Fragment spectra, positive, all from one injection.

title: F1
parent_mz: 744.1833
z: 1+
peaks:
136.0640 ... 107
159.0578 ... 64
201.1245 ... 66 <C9H17N2O3+>
215.0839 ... 202
317.1535 ... 999
318.1570 ... 310
319.1545 ... 118
348.0736 ... 161
741.2496 ... 52
Likely formula C24H39N7O14P2S ([M+H]+, ion C24H40N7O14P2S+). Class: Fatty Acyls. Retention time: 218 s.
Chance of each structure for C24H39N7O14P2S [M+H]+: CCC(=O)SCCNC(=O)CCNC(=O)C(O)C(C)(C)COP(=O)(O)OP(=O)(O)OCC1OC(n2cnc3c(N)ncnc32)C(O)C1O (in silico): 21%; something else: 79%

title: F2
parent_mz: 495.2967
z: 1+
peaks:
112.1118 ... 75 <C7H14N+>
155.1181 ... 105 <C8H15N2O+>
225.0914 ... 80 <C15H13O2+>
350.1749 ... 48 <C22H24NO3+>
421.2130 ... 102 <C25H29N2O4+ loss of C3H10N2>
452.2549 ... 78 <C26H34N3O4+ loss of C2H5N>
466.2701 ... 276 <C27H36N3O4+ loss of CH3N>
467.2722 ... 94
478.2713 ... 123 <C28H36N3O4+ loss of NH3>
495.2973 ... 999 <precursor>
Likely formula C28H38N4O4 ([M+H]+, ion C28H39N4O4+). Retention time: 227 s.
Chance of each structure for C28H38N4O4 [M+H]+: O=C1CC2NCCCNCCCCN(CCCN1)C(=O)CCc1ccc(O)c(c1)Oc1ccc2cc1 (in silico): 18%; something else: 82%

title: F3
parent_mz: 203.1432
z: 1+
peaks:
91.0545 ... 90 <C7H7+>
104.0622 ... 71
105.0718 ... 143
119.0858 ... 999 <C9H11+ loss of C5H8O>
129.0705 ... 208 <C10H9+ loss of C4H10O>
131.0854 ... 98 <C10H11+ loss of C4H8O>
133.0995 ... 69
144.0954 ... 183
159.1177 ... 381 <C12H15+ loss of C2H4O>
160.1211 ... 92
Ion formula C14H19O+; adduct and structure open. Retention time: 249 s.

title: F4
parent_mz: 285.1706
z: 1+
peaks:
93.0680 ... 121
115.0758 ... 181 <C6H11O2+>
119.0856 ... 547 <C9H11+>
121.1022 ... 303 <C9H13+>
159.1168 ... 999 <C12H15+>
160.1225 ... 113
161.1319 ... 280 <C12H17+>
163.1100 ... 165
175.1482 ... 123 <C13H19+>
203.1416 ... 269
Ion formula C15H25O5+; adduct and structure open. Retention time: 249 s.

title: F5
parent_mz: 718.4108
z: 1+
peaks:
185.0937 ... 570
219.1501 ... 257 <C13H19N2O+>
247.1449 ... 378 <C14H19N2O2+>
270.1820 ... 214 <C13H24N3O3+>
280.1667 ... 557 <C14H22N3O3+>
298.1767 ... 862
397.2435 ... 527
472.2777 ... 999 <C21H38N5O7+>
473.2798 ... 402
643.3812 ... 181 <C33H51N6O7+ loss of C2H5NO2>
Likely formula C35H55N7O9 ([M+H]+, ion C35H56N7O9+). Retention time: 265 s.
Chance of each structure for C35H55N7O9 [M+H]+: CC(C)CC(NC(=O)C(CO)NC(=O)C1CCCN1C(=O)C(Cc1ccccc1)NC(=O)C(N)C(C)C)C(=O)NC(C(=O)NCC(=O)O)C(C)C (in silico): 14%; something else: 86%

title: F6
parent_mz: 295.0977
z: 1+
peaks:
207.0798 ... 149 <C15H11O+ loss of C3H4O3>
210.0677 ... 196 <C14H10O2+•>
221.0967 ... 388 <C16H13O+ loss of C2H2O3>
225.0908 ... 357 <C15H13O2+ loss of C3H2O2>
239.1049 ... 110
249.0922 ... 596 <C17H13O2+ loss of CH2O2>
267.1030 ... 999 <C17H15O3+ loss of CO>
268.1044 ... 233
277.0894 ... 215
295.0983 ... 333 <precursor>
Precursor ion composition C18H15O4+; no structure assigned. Retention time: 267 s.

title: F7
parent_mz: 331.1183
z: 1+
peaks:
107.0486 ... 540 <C7H7O+>
207.0808 ... 162 <C15H11O+>
221.0980 ... 370
225.0911 ... 576 <C15H13O2+>
231.0807 ... 166 <C17H11O+>
249.0918 ... 656 <C17H13O2+ loss of CH6O4>
267.1026 ... 999 <C17H15O3+ loss of CH2O2 + H2O>
268.1057 ... 219
277.0883 ... 619
295.0977 ... 366 <C18H15O4+ loss of 2 H2O>
Likely formula C18H18O6 ([M+H]+, ion C18H19O6+). Retention time: 268 s.

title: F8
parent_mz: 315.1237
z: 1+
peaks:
105.0697 ... 108 <C8H9+>
107.0490 ... 594 <C7H7O+>
123.0447 ... 408 <C7H7O2+>
133.0649 ... 999 <C9H9O+>
145.0645 ... 434 <C10H9O+>
149.0597 ... 157 <C9H9O2+>
161.0601 ... 89 <C10H9O2+>
231.0794 ... 111
249.0918 ... 78 <C17H13O2+ loss of CH6O3>
277.0857 ... 100
Likely formula C18H18O5 ([M+H]+, ion C18H19O5+). Retention time: 278 s.
Chance of each structure for C18H18O5 [M+H]+: 5-Hydroxyenterolactone, O=C1OCC(Cc2cccc(O)c2)C1Cc1cc(O)cc(O)c1: 21%; 4'-Hydroxyenterolactone, O=C1OCC(Cc2ccc(O)c(O)c2)C1Cc1cccc(O)c1: 10%; 4-Hydroxyenterolactone, O=C1OCC(Cc2cccc(O)c2)C1Cc1ccc(O)c(O)c1: 8%; 2-Hydroxyenterolactone, O=C1OCC(Cc2cccc(O)c2)C1Cc1cccc(O)c1O: 4%; 6-Hydroxyenterolactone, O=C1OCC(Cc2cccc(O)c2)C1Cc1cc(O)ccc1O: 4%; something else: 53%

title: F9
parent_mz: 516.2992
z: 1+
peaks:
126.0222 ... 999 <C2H8NO3S+>
147.1160 ... 261
159.1181 ... 337
161.1337 ... 373 <C12H17+>
337.2534 ... 818 <C24H33O+>
338.2584 ... 242
355.2647 ... 438 <C24H35O2+>
462.2670 ... 606 <C26H40NO4S+ loss of 3 H2O>
463.2744 ... 245 <C23H43O7S+ loss of C3H3N>
480.2778 ... 300 <C26H42NO5S+ loss of 2 H2O>
Likely formula C26H45NO7S ([M+H]+, ion C26H46NO7S+). Retention time: 284 s.
Chance of each structure for C26H45NO7S [M+H]+: taurohyocholic acid, CC(CCC(=O)NCCS(=O)(=O)O)C1CCC2C3C(O)C(O)C4CC(O)CCC4(C)C3CCC12C: 30%; CC(CCC(=O)NCCS(=O)(=O)O)C1CCC2C3(O)CCC4CC(O)CCC4(C)C3CC(O)C12C: 5%; CC(CCC(=O)NCCS(=O)(=O)O)C1CCC2C3CC(O)C4CC(O)CCC4(C)C3CC(O)C12C: 3%; something else: 62%

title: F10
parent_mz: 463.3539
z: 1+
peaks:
112.0745 ... 133
156.0780 ... 67
159.1196 ... 70
428.3167 ... 122 <C27H42NO3+ loss of H2O + NH3>
445.3407 ... 69
446.3273 ... 999 <C27H44NO4+ loss of NH3>
447.3296 ... 314
448.3427 ... 126
461.2515 ... 66
463.3561 ... 483 <precursor>
Ion formula C27H47N2O4+; adduct and structure open. Retention time: 284 s.

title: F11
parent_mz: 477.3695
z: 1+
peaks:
107.0871 ... 52
126.0914 ... 73 <C7H12NO+>
147.1171 ... 55 <C11H15+>
307.2437 ... 49
325.2542 ... 46
335.2387 ... 51
459.3577 ... 47 <C28H47N2O3+ loss of H2O>
460.3425 ... 472 <C28H46NO4+ loss of NH3>
461.3484 ... 130
477.3690 ... 999 <precursor>
Ion formula C28H49N2O4+; adduct and structure open. Retention time: 286 s.

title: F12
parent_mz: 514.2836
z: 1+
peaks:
126.0217 ... 494 <C2H8NO3S+>
147.1172 ... 368 <C11H15+>
159.1173 ... 414 <C12H15+>
253.1965 ... 522 <C19H25+>
307.2429 ... 623 <C23H31+>
325.2530 ... 735 <C23H33O+>
335.2376 ... 999 <C24H31O+>
353.2484 ... 710 <C24H33O2+>
460.2529 ... 360 <C26H38NO4S+ loss of 3 H2O>
478.2628 ... 435 <C26H40NO5S+ loss of 2 H2O>
Likely formula C26H43NO7S ([M+H]+, ion C26H44NO7S+). Retention time: 291 s.
Chance of each structure for C26H43NO7S [M+H]+: CC(=CCC(=O)NCCS(=O)(=O)O)C1CCC2C3C(O)C(O)C4CC(O)CCC4(C)C3CCC12C (in silico): 20%; CC(C=CC(=O)NCCS(=O)(=O)O)C1CCC2C3C(O)CC4CC(O)CCC4(C)C3CC(O)C12C (in silico): 3%; something else: 77%

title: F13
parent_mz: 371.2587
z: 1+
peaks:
145.1019 ... 261 <C11H13+>
147.1168 ... 313 <C11H15+>
157.1025 ... 392
159.1180 ... 428 <C12H15+>
185.1338 ... 240
199.1485 ... 393 <C15H19+>
211.1492 ... 431 <C16H19+>
353.2471 ... 999 <C24H33O2+ loss of H2O>
355.2611 ... 285
371.2577 ... 403 <precursor>
Likely formula C24H38O5 ([M+H-2H2O]+, ion C24H35O3+). Retention time: 296 s.
Chance of each structure for C24H38O5 [M+H-2H2O]+: 3beta,7alpha,12alpha-Trihydroxychol-5-en-24-oic Acid, CC(CCC(=O)O)C1CCC2C3C(O)C=C4CC(O)CCC4(C)C3CC(O)C12C: 22%; something else: 78%

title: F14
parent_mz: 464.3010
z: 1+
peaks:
145.1006 ... 327 <C11H13+>
147.1175 ... 318 <C11H15+>
199.1483 ... 360 <C15H19+>
209.1334 ... 319 <C16H17+>
269.1912 ... 334 <C19H25O+>
307.2424 ... 877 <C23H31+>
317.2274 ... 354 <C24H29+>
325.2521 ... 592 <C23H33O+>
335.2379 ... 999 <C24H31O+>
353.2479 ... 666 <C24H33O2+>
Likely formula C26H41NO6 ([M+H]+, ion C26H42NO6+). Retention time: 309 s.
Chance of each structure for C26H41NO6 [M+H]+: CC(=CCC(=O)NCC(=O)O)C1CCC2C3C(O)C(O)C4CC(O)CCC4(C)C3CCC12C (in silico): 11%; something else: 89%

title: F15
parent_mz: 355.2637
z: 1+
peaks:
143.0858 ... 604 <C11H11+>
145.1019 ... 863 <C11H13+>
157.1018 ... 512 <C12H13+>
159.1177 ... 773 <C12H15+>
171.1178 ... 435 <C13H15+>
185.1327 ... 572 <C14H17+>
225.1638 ... 437 <C17H21+>
235.1494 ... 445
297.1853 ... 402 <C20H25O2+ loss of C4H10>
355.2636 ... 999 <precursor>
Ion formula C24H35O2+; adduct and structure open. May be an in-source fragment. Retention time: 333 s.

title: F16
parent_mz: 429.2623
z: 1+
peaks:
147.1175 ... 127 <C11H15+>
157.1022 ... 97 <C12H13+>
159.1186 ... 148
161.1316 ... 94
337.2527 ... 113 <C24H33O+ loss of H5NaO4>
353.2475 ... 142
355.2632 ... 221
427.2185 ... 170
427.2432 ... 168
429.2614 ... 999 <precursor>
Ion formula C24H38NaO5+; adduct and structure open. Retention time: 334 s.

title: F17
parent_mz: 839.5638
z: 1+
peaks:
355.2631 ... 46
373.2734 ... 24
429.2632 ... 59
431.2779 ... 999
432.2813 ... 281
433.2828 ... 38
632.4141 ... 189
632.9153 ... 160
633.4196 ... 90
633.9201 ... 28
Ion formula C48H80NaO10+; adduct and structure open. Class: Steroids and steroid derivatives. Retention time: 339 s.

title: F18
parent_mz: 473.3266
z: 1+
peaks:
133.1014 ... 567 <C10H13+>
147.1167 ... 466 <C11H15+>
159.1178 ... 999 <C12H15+>
161.1324 ... 784 <C12H17+>
173.1331 ... 822 <C13H17+>
175.1476 ... 441 <C13H19+>
199.1496 ... 579
201.1639 ... 461 <C15H21+>
397.2757 ... 653 <C26H37O3+ loss of C3H8O2>
455.3168 ... 682 <C29H43O4+ loss of H2O>
Ion formula C29H45O5+; adduct and structure open. Retention time: 341 s.

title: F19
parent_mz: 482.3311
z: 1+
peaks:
75.0265 ... 999 <C3H7S+>
92.0531 ... 378 <C3H10NS+>
145.1017 ... 284 <C11H13+>
319.2425 ... 295 <C24H31+>
337.2544 ... 644 <C24H33O+>
355.2654 ... 309
434.3263 ... 613 <C26H44NO4+ loss of CH4S>
435.3298 ... 246
446.3081 ... 392 <C27H44NO2S+ loss of 2 H2O>
464.3214 ... 273 <C27H46NO3S+ loss of H2O>
Likely formula C27H47NO4S ([M+H]+, ion C27H48NO4S+). Retention time: 346 s.
Chance of each structure for C27H47NO4S [M+H]+: CSCCNC(=O)CCC(C)C1CCC2C3C(O)C(O)C4CC(O)CCC4(C)C3CCC12C: 47%; CSCCNC(=O)CCC(C)C1CCC2C3C(O)CC4CC(O)CCC4(C)C3CC(O)C12C: 6%; something else: 47%

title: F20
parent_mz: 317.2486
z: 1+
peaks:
93.0701 ... 200 <C7H9+>
135.1167 ... 234 <C10H15+>
145.1017 ... 232 <C11H13+>
147.1177 ... 274 <C11H15+>
149.1330 ... 405 <C11H17+>
161.1328 ... 395 <C12H17+>
173.1327 ... 233 <C13H17+>
175.1485 ... 198 <C13H19+>
281.2259 ... 189 <C21H29+ loss of 2 H2O>
317.2482 ... 999 <precursor>
Likely formula C21H32O2 ([M+H]+, ion C21H33O2+). Retention time: 358 s.
Chance of each structure: 5beta-pregnan-3,20-dione, CC(=O)C1CCC2C3CCC4CC(=O)CCC4(C)C3CCC12C as [M+H]+: 30%; pregn-20-yne-3,17-diol, (3alpha,5beta,17alpha)-, C#CC1(O)CCC2C3CCC4CC(O)CCC4(C)C3CCC21C as [M+H]+: 6%; CC(=O)C1(O)CCC2C3CCC4CC(O)CCC4(C)C3CCC21C as [M+H-H2O]+: 4%; something else: 60%

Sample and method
Sample origin: Rattus norvegicus
Acquired on: impact
Method: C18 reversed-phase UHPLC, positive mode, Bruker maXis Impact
Material: cecal content
